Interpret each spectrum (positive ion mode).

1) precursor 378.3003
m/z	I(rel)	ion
58.066	15	C3H8N+
86.097	2	C5H12N+
91.054	47	C7H7+
95.086	2	C7H11+
109.101	2	C8H13+
211.111	2
268.227	3	C16H30NO2+
270.242	8	C16H32NO2+
286.237	21	C16H32NO3+ loss of C7H8
287.239	3
355.441	2
378.300	100	C23H40NO3+ precursor
What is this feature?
Composition C23H40NO3+; not identified further. Estimated probability 1.00. It comes off at 3.3 min.

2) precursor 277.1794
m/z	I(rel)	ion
57.070	58	C4H9+
67.055	6	C5H7+
69.070	3
79.054	16	C6H7+
81.070	9	C6H9+
89.059	3
91.054	7	C7H7+
93.070	25	C7H9+
95.085	9	C7H11+
107.086	16	C8H11+
109.101	5	C8H13+
121.101	18	C9H13+
135.117	23	C10H15+
147.044	70	C9H7O2+
148.047	8
149.132	9	C11H17+
165.055	100	C9H9O3+
166.058	9
203.106	22	C13H15O2+ loss of C4H10O
221.117	47	C13H17O3+ loss of C4H8
222.120	7
Identity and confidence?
Composition C17H25O3+; not identified further. Estimated probability 1.00. It comes off at 5.0 min.

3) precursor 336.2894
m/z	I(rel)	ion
58.066	9	C3H8N+
91.054	35	C7H7+
92.057	2
95.086	2	C7H11+
164.071	4
182.081	4
210.222	2	C14H28N+
226.216	5	C14H28NO+
227.081	2
228.232	6	C14H30NO+
244.227	15	C14H30NO2+ loss of C7H8
245.230	3
336.289	100	C21H38NO2+ precursor
What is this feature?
C21H38NO2+; most likely C21H38NO2 as [M]+. No structure assigned. Estimated probability 0.92. It comes off at 2.8 min.
Ranked candidates for C21H38NO2 [M]+: C[N+](C)(CCCCCCCCCCC(O)CO)Cc1ccccc1 (in silico): 0.18; something else: 0.82

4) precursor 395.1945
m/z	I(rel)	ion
90.977	4
107.049	23	C7H7O+
229.133	20	C14H17N2O+
271.143	4	C16H19N2O2+
288.145	15	C16H20N2O3+•
289.153	100	C16H21N2O3+
290.156	16
375.258	4
395.194	26	C23H27N2O4+ precursor
Which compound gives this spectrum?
C23H27N2O4+; most likely C23H26N2O4 as [M+H]+. No structure assigned. Estimated probability 0.97. It comes off at 4.4 min.

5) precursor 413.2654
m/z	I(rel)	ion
81.070	2	C6H9+
90.977	2
95.085	3	C7H11+
105.070	3	C8H9+
107.086	2	C8H11+
124.070	2
135.117	3	C10H15+
159.117	4	C12H15+
169.021	2
199.148	2	C15H19+
346.797	2
355.263	13	C24H35O2+ loss of H3NaO2
413.266	100	C24H38NaO4+ precursor
Annotation?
C24H38NaO4+; most likely C24H38O4 as [M+Na]+. No structure assigned. Likely class: Steroids and steroid derivatives. Estimated probability 0.95. It comes off at 3.9 min.
Ranked candidates for C24H38O4 [M+Na]+: Apocholic acid, CC(CCC(=O)O)C1CCC2=C3CCC4CC(O)CCC4(C)C3CC(O)C21C: 0.46; 3a,7k-chenodeoxy-cholic-acid, CC(CCC(=O)O)C1CCC2C3C(=O)CC4CC(O)CCC4(C)C3CCC12C: 0.19; CC(CCC(=O)O)C1CCC2C3CC(=O)C4CC(O)CCC4(C)C3CCC12C: 0.06; 3beta-Hydroxy-11-oxo-5beta-cholan-24-oic Acid, CC(CCC(=O)O)C1CCC2C3CCC4CC(O)CCC4(C)C3C(=O)CC12C: 0.04; something else: 0.25

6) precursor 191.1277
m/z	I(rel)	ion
73.065	100	C4H9O+
74.068	5
101.060	66	C5H9O2+ loss of C4H10O2
102.063	4
116.966	4
128.019	6
133.065	6
139.982	9
146.060	4
167.977	13
Identity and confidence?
C9H19O4+; most likely C9H18O4 as [M+H]+. No structure assigned. Estimated probability 0.95. It comes off at 2.9 min.
Ranked candidates for C9H18O4 [M+H]+: 1-(1-methoxypropan-2-yloxy)propan-2-yl acetate, COCC(C)OCC(C)OC(C)=O: 0.43; 2-(1-methoxypropan-2-yloxy)propyl acetate, COCC(C)OC(C)COC(C)=O: 0.06; 2-(2-methoxypropoxy)propyl acetate, COC(C)COC(C)COC(C)=O: 0.04; something else: 0.47

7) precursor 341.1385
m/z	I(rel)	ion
69.941	4
80.948	21
83.049	4
107.049	17	C7H7O+
113.096	4	C7H13O+
142.067	4
147.044	4	C9H7O2+
149.059	16	C9H9O2+
165.018	100	C8H5O4+
166.021	8
183.029	80	C8H7O5+
258.225	4
267.122	15
285.075	58	C16H13O5+ loss of C4H8
286.078	6
309.708	5
330.016	4
341.137	42	C20H21O5+ precursor
What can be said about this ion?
Composition C20H21O5+; not identified further. Estimated probability 1.00. It comes off at 4.6 min.

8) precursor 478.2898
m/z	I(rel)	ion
62.060	12	C2H8NO+
67.055	7	C5H7+
69.070	8	C5H9+
81.070	8	C6H9+
83.086	6	C6H11+
95.085	8	C7H11+
104.107	3
109.101	3
135.080	6	C9H11O+
149.096	7	C10H13O+
151.075	3
193.122	3
306.278	100	C20H36NO+
307.282	24
337.273	34	C21H37O3+
338.276	9
Annotation?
lysophosphatidylethanolamine; LPE 18:2; C23H44NO7P; [M+H]+. Double-bond position and branching are not determined. It comes off at 5.0 min.

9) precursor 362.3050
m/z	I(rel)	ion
58.066	21	C3H8N+
91.054	54	C7H7+
92.057	3
270.242	26	C16H32NO2+ loss of C7H8
271.246	4
362.305	100	C23H40NO2+ precursor
What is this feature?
Composition C23H40NO2+; not identified further. Estimated probability 1.00. It comes off at 4.3 min.

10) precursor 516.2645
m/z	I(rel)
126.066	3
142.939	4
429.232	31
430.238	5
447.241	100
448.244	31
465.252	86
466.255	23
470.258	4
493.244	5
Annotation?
Unassigned. It comes off at 4.7 min.

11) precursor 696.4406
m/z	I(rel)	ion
70.065	13
72.081	7
86.097	25
87.044	17	C4H7O2+
89.060	100	C4H9O2+
110.072	4
120.081	8
129.102	4
131.069	4
133.086	54	C6H13O3+
140.068	6
144.036	3
166.155	3
177.112	5	C8H17O4+
525.194	4
What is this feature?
Composition C30H66NO16+; not identified further. Estimated probability 0.99. It comes off at 2.7 min.

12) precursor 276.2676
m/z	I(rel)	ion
57.070	2
58.066	12	C3H8N+
81.070	2
91.054	52	C7H7+
92.057	4
93.070	2
95.085	4	C7H11+
107.085	2
184.206	24	C12H26N+ loss of C7H8
185.209	2
206.113	2
215.120	13
223.117	15
224.124	16
232.122	18
233.129	9
235.170	2
236.133	6
244.131	2
245.140	8
256.145	2
276.268	100	C19H34N+ precursor
Identity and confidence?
Composition C19H34N+; not identified further. Estimated probability 0.99. It comes off at 4.8 min.

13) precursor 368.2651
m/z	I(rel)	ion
57.054	3
59.050	59	C3H7O+
62.982	3
81.070	4
86.097	4
90.977	18
91.923	4
103.075	4	C5H11O2+
117.091	8	C6H13O2+
131.070	100	C6H11O3+
132.074	4
136.100	5
140.068	10
155.204	4
189.112	8	C9H17O4+
323.205	10	C15H31O7+ loss of C2H7N
What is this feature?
C17H38NO7+; most likely C17H34O7 as [M+NH4]+. No structure assigned. Estimated probability 0.97. It comes off at 2.9 min.

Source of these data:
Organism or sample type: Mus musculus
MS platform: Q Exactive
Study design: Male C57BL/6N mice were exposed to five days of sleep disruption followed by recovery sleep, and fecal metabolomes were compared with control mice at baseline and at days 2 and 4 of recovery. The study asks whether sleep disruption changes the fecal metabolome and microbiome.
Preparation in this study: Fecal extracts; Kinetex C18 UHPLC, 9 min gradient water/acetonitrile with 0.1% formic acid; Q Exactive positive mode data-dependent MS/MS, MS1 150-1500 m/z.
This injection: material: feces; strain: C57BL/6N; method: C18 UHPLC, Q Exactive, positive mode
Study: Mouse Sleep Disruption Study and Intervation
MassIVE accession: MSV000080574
